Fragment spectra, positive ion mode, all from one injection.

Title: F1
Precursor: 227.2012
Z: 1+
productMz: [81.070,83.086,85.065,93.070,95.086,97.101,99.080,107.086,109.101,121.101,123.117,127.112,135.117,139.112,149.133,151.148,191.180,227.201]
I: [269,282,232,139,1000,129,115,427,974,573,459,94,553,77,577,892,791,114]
ann: ["C6H9+","C6H11+","C5H9O+","C7H9+","C7H11+","C7H13+","C6H11O+","C8H11+","C8H13+","C9H13+","C9H15+","C8H15O+",null,"C9H15O+ loss of C5H12O","C11H17+ loss of C3H10O2","C11H19+ loss of C3H8O2","C14H23+ loss of 2 H2O","C14H27O2+ precursor"]
ID: Ion formula C14H27O2+; adduct and structure open. Retention time: 4.8 min.

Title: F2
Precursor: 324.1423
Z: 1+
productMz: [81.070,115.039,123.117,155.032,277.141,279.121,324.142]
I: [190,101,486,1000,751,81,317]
ann: ["C6H9+","C5H7O3+","C9H15+","C5H8NaO4+",null,"C13H20NaO5+ loss of CH3NO","C14H23NNaO6+ precursor"]
ID: C14H23NNaO6+; most likely C14H23NO6 as [M+Na]+. No structure assigned. Likely class: Fatty Acyls. Retention time: 4.9 min.

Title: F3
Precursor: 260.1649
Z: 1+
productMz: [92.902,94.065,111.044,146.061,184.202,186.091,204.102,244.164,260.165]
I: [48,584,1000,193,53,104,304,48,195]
ann: [null,"C6H8N+","C6H7O2+","C9H8NO+",null,"C12H12NO+ loss of C4H10O","C12H14NO2+ loss of C4H8",null,"C16H22NO2+ precursor"]
ID: C16H22NO2+; most likely C16H21NO2 as [M+H]+. No structure assigned. Likely class: Benzene and substituted derivatives. Retention time: 5.1 min.

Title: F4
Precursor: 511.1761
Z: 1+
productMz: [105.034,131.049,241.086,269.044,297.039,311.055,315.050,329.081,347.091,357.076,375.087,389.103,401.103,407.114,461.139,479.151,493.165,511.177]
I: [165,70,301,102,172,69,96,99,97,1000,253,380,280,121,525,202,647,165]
ann: ["C7H5O+","C9H7O+","C15H13O3+","C15H9O5+","C16H9O6+","C17H11O6+","C16H11O7+","C21H13O4+","C21H15O5+","C22H13O5+","C22H15O6+","C23H17O6+","C24H17O6+","C23H19O7+","C30H21O5+ loss of CH6O2","C30H23O6+ loss of CH4O","C31H25O6+ loss of H2O","C31H27O7+ precursor"]
ID: C31H27O7+; most likely C31H26O7 as [M+H]+. No structure assigned. Retention time: 5.3 min.

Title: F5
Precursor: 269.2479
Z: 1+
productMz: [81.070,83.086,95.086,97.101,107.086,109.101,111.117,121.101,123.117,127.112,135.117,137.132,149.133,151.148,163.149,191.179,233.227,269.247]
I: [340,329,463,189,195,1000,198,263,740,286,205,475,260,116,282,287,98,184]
ann: ["C6H9+","C6H11+","C7H11+","C7H13+","C8H11+","C8H13+","C8H15+","C9H13+","C9H15+","C8H15O+","C10H15+","C10H17+",null,"C11H19+",null,"C14H23+ loss of C3H10O2","C17H29+ loss of 2 H2O","C17H33O2+ precursor"]
ID: C17H33O2+; most likely C17H32O2 as [M+H]+. No structure assigned. Retention time: 5.3 min.

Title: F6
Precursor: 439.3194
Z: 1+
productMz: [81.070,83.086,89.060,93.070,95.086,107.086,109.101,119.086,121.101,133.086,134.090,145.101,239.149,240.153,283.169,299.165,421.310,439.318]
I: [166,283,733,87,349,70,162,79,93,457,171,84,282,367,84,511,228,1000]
ann: ["C6H9+","C6H11+",null,"C7H9+","C7H11+","C8H11+","C8H13+","C9H11+","C9H13+",null,null,"C11H13+",null,null,null,null,"C27H42NaO2+ loss of H2O","C27H44NaO3+ precursor"]
ID: C27H44NaO3+; most likely C27H44O3 as [M+Na]+. No structure assigned. Retention time: 5.6 min.

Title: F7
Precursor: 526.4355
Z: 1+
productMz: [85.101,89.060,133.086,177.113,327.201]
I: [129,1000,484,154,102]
ann: ["C6H13+",null,null,null,"C14H31O8+"]
ID: C27H60NO8+; most likely C27H56O8 as [M+NH4]+. No structure assigned. Likely class: Organooxygen compounds. Retention time: 5.6 min.
Structure candidates for C27H56O8 [M+NH4]+, most likely first: CCCCCCCCCCCCCOCCOCCOCCOCCOCCOCCOCCO 19%; CCCCCCCCCCCC(C)OCCOCCOCCOCCOCCOCCOCCO (in silico) 10%; none of these 71%

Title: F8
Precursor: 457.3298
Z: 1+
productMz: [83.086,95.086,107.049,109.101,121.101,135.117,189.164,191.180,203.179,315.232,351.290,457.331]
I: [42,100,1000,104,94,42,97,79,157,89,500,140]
ann: ["C6H11+","C7H11+","C7H7O+","C8H13+","C9H13+","C10H15+","C14H21+","C14H23+","C15H23+","C21H31O2+","C22H39O3+","C29H45O4+ precursor"]
ID: Ion formula C29H45O4+; adduct and structure open. Retention time: 5.6 min.

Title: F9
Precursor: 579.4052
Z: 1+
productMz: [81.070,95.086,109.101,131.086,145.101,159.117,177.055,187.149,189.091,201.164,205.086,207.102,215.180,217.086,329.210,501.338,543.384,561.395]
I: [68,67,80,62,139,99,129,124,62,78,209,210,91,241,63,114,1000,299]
ann: ["C6H9+","C7H11+","C8H13+","C10H11+","C11H13+","C12H15+","C10H9O3+","C14H19+","C12H13O2+","C15H21+","C12H13O3+","C12H15O3+","C16H23+","C13H13O3+","C21H29O3+","C34H45O3+ loss of C3H10O2","C37H51O3+ loss of 2 H2O","C37H53O4+ loss of H2O"]
ID: Ion formula probably C37H55O5+. Retention time: 5.7 min.

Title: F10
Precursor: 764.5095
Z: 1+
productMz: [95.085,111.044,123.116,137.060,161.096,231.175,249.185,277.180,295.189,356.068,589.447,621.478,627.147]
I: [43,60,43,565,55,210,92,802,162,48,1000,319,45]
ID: Not annotated. Retention time: 5.9 min.

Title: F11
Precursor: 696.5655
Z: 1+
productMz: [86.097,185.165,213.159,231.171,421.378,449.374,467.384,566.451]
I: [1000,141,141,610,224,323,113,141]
ann: ["C5H12N+","C10H21N2O+","C11H21N2O2+","C11H23N2O3+","C26H49N2O2+","C27H49N2O3+","C27H51N2O4+","C32H60N3O5+"]
ID: C38H74N5O6+; most likely C38H70N4O6 as [M+NH4]+. No structure assigned. Retention time: 6.0 min.

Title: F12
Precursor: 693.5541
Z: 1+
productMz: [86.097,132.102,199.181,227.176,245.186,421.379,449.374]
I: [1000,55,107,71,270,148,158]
ann: ["C5H12N+","C6H14NO2+","C11H23N2O+","C12H23N2O2+","C12H25N2O3+","C26H49N2O2+","C27H49N2O3+"]
ID: C39H73N4O6+; most likely C39H72N4O6 as [M+H]+. No structure assigned. Likely class: Peptidomimetics. Retention time: 6.0 min.

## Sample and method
Source: Cucumis melo
Instrument: Q Exactive
Study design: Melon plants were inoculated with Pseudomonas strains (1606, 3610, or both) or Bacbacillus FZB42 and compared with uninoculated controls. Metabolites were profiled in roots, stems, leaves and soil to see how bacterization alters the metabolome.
Treatment: Bacillus FZB42
Material: root
Data set: bacterized plants
